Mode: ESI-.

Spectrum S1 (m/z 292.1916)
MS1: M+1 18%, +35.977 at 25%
218.0970: 90
220.1478: 195 "C14H20O2-•"
221.1547: 199 "C14H21O2-"
235.1211: 999 "C13H17NO3-•"
236.1256: 130
247.8979: 71
Result: Ion C17H26NO3-, likely [M-H]- of C17H27NO3; structure open. Confidence 0.98. Observed at 6.3 min.

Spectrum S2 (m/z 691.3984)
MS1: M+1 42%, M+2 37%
277.1798: 73
281.2485: 174 "C18H33O2-"
282.2493: 72
284.2536: 62
407.2619: 66
655.4196: 999 "C39H59O8-"
656.4269: 233
657.4179: 66
657.4333: 76
691.3977: 138 "precursor"
Result: Ion C39H60ClO8-, likely [M+Cl]- of C39H60O8; structure open. Likely class: Benzene and substituted derivatives. Another ion of the same compound would help confirm this. Confidence 0.90. Observed at 9.1 min.

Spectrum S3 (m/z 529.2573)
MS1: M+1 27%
152.9956: 286 "C3H6O5P-"
184.9777: 24
203.1794: 46
227.0314: 145
245.0429: 44 "C6H14O8P-"
257.2298: 92
301.2168: 999 "C20H29O2-"
302.2211: 240
303.2224: 32
447.3213: 23
527.2581: 26
529.2574: 393 "precursor"
Result: [M-H]- of LPG 20:5, C26H43O9P (rule-based lipid annotation). Observed at 6.8 min.

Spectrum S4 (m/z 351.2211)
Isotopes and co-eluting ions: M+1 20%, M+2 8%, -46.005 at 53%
162.9591: 122
291.2004: 327 "C15H31O3S-"
311.1552: 87
351.2205: 999 "precursor"
Result: Ion formula C17H35O5S-; adduct and structure open. Confidence 0.95. Observed at 7.0 min.

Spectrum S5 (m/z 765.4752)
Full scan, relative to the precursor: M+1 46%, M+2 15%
152.9946: 18
253.2174: 77 "C16H29O2-"
301.2164: 27 "C20H29O2-"
437.2141: 14
529.2587: 125 "C26H42O9P-"
530.2565: 36
763.4661: 49
765.4792: 999 "precursor"
Result: Head-group and chain ions give phosphatidylglycerol (or its isomer BMP): PG 16:1_20:5, C42H71O10P, [M-H]-. Observed at 9.6 min.

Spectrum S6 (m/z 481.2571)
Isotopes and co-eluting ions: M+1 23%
152.9957: 320 "C3H6O5P-"
171.0046: 75
227.0328: 205 "C6H12O7P-"
245.0432: 999 "C6H14O8P-"
246.0463: 107
253.2175: 582 "C16H29O2-"
254.2205: 51
255.2343: 404
481.2579: 438 "precursor"
Result: [M-H]- of LPG 16:1, C22H43O9P (rule-based lipid annotation). Observed at 7.1 min.

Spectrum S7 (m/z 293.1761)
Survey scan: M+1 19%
188.9314: 33
192.1144: 52
220.1467: 579 "C14H20O2-•"
221.1544: 999 "C14H21O2-"
222.1598: 95
236.1061: 470 "C13H16O4-•"
237.1085: 47
Result: Ion formula C17H25O4-; adduct and structure open. Likely class: Prenol lipids. Confidence 1.00. Observed at 13.7 min.

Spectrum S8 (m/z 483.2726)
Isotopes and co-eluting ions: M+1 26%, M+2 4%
152.9954: 131 "C3H6O5P-"
227.0332: 111 "C6H12O7P-"
245.0438: 33
255.2335: 999 "C16H31O2-"
256.2368: 90
483.2740: 349 "precursor"
Result: LPG 16:0, C22H45O9P, [M-H]-; lysophosphatidylglycerol by its class-specific fragments. Observed at 7.2 min.

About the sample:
Organism: Asparagopsis taxiformis
Instrument: Bruker timsTOF
Study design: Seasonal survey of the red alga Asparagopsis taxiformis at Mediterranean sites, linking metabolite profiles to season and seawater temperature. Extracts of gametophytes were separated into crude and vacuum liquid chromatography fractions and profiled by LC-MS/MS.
Sample metadata: material: gametophyte thalli; sampling year: 2021; time: Winter; site: Shikmona
Data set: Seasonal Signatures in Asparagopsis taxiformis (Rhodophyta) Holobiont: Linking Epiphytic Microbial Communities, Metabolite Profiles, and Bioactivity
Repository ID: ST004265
